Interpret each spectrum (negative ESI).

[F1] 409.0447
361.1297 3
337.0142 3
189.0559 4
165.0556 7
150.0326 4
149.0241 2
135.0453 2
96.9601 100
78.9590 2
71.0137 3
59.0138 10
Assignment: Fragments: 96.9601 HO4S-, 59.0138 C2H3O2-. Ion formula probably C14H17O12S-. Collision energy 27.5.

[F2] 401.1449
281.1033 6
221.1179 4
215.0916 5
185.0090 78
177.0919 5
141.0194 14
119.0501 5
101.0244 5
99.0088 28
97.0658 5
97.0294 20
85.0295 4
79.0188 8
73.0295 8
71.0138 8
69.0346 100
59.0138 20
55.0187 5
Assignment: Ion formula C18H25O10-; adduct and structure open. Collision energy 27.5.

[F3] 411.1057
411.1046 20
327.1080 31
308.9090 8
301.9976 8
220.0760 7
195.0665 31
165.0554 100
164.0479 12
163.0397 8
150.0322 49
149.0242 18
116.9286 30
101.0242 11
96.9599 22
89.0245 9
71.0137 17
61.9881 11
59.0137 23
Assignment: Ion formula C16H24ClO10-; adduct and structure open. Collision energy 27.5.

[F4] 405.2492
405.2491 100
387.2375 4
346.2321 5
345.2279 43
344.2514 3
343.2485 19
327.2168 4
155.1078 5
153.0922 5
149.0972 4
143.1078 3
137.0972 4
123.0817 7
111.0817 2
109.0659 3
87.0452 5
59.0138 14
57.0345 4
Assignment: Ion formula C20H37O8-; adduct and structure open. Collision energy 27.5.

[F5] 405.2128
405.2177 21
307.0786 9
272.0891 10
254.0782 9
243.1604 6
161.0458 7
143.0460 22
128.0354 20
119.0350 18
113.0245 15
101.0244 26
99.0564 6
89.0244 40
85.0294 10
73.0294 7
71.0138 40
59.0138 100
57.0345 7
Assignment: Fragment formulas: 101.0244 C4H5O3-, 89.0244 C3H5O3-, 71.0138 C3H3O2-, 59.0138 C2H3O2-. Likely formula C19H34O9 ([M-H]-, ion C19H33O9-). Collision energy 27.5.

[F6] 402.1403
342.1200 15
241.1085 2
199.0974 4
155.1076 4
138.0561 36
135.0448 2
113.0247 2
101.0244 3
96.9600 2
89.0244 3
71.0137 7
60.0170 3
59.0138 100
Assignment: Ion formula probably C17H24NO10-. Collision energy 27.5.

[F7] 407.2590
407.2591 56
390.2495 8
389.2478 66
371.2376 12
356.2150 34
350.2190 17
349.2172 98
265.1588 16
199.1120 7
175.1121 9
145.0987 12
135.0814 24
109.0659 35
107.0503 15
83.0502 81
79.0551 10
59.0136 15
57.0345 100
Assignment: Ion formula C27H35O3-; adduct and structure open. Collision energy 27.5.

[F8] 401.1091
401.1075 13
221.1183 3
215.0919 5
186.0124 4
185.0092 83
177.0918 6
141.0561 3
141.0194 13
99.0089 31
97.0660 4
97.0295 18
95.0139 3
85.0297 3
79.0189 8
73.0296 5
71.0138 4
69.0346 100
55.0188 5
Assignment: Likely formula C17H22O11 ([M-H]-, ion C17H21O11-). Collision energy 27.5.

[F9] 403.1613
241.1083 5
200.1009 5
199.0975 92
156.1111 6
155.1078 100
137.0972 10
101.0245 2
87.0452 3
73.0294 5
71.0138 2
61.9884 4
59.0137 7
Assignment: Ion formula C18H27O10-; adduct and structure open. Collision energy 27.5.

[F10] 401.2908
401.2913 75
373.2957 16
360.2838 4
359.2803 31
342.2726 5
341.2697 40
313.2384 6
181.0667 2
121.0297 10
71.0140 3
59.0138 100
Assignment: Ion formula C22H41O6-; adduct and structure open. Collision energy 27.5.

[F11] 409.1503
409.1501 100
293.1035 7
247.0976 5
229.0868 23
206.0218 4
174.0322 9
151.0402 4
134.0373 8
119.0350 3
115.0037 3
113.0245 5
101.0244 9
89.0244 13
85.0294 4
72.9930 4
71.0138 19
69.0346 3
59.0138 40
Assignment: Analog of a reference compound (CC(C)=CCc1cc(OC2OC(CO)C(O)C(O)C2O)cc(CC=C(C)C)c1C(O)C(=O)O); mass difference -56.0626, -C4H8. (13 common, 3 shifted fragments) Ion C20H25O9-, neutral C20H26O9. The link is tentative. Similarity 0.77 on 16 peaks. Collision energy 27.5.

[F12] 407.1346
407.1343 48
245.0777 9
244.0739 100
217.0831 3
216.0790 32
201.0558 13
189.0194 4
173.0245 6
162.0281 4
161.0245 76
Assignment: Assigned ions: 201.0558 C12H9O3-, 161.0245 C9H5O3-. Likely formula C20H24O9 ([M-H]-, ion C20H23O9-). Collision energy 27.5.

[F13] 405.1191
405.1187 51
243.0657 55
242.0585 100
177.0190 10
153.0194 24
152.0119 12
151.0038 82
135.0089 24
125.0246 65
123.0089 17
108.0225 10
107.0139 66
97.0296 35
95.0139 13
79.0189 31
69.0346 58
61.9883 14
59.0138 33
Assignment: Ion formula C20H21O9-; adduct and structure open. Class: Organooxygen compounds. Collision energy 27.5.

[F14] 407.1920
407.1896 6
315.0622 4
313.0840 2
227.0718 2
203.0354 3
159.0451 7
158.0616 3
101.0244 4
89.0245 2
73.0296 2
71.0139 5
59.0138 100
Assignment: Ion formula C18H31O10-; adduct and structure open. Collision energy 27.5.

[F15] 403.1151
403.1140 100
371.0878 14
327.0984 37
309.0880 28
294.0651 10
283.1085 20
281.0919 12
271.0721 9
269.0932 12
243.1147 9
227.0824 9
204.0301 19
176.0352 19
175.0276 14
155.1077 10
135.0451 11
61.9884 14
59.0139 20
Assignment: Ion formula C19H19N2O8-; adduct and structure open. Collision energy 27.5.

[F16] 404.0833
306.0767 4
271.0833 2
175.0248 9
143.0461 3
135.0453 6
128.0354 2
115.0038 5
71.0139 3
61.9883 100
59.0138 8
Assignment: Precursor ion composition C15H18NO12-; no structure assigned. Collision energy 27.5.

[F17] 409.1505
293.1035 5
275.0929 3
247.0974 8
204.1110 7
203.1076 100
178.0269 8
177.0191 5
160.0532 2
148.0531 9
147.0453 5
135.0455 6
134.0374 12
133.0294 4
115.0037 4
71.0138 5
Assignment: Assigned ions: 293.1035 C15H17O6-, 247.0974 C14H15O4-, 203.1076 C13H15O2-, 147.0453 C9H7O2-, 135.0455 C8H7O2-, 71.0138 C3H3O2-. Likely formula C20H26O9 ([M-H]-, ion C20H25O9-). Collision energy 27.5.

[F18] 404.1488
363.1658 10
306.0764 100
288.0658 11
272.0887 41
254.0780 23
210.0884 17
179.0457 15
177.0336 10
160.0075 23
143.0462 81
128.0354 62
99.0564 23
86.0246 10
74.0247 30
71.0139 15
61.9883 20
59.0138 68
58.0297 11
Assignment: Peaks explained: 306.0764 C10H16N3O6S-, 143.0462 C5H7N2O3-, 59.0138 C2H3O2-. Ion formula C16H26N3O7S-; adduct and structure open. Collision energy 27.5.

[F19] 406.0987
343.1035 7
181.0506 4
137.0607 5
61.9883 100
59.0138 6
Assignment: Formula only (level 4): ion C15H20NO12-; adduct uncertain. Collision energy 27.5.

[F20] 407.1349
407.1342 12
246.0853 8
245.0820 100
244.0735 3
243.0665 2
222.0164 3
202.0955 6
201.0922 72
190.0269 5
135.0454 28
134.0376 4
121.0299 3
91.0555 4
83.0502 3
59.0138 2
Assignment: Fragments: 245.0820 C14H13O4-, 201.0922 C13H13O2-, 135.0454 C8H7O2-. Likely formula C20H24O9 ([M-H]-, ion C20H23O9-). Collision energy 27.5.

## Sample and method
Species named by the depositors: Ficus carica
Acquired on: Q Exactive
Study: Reference metabolome of Ficus carica, several tissues, redundant spectra removed
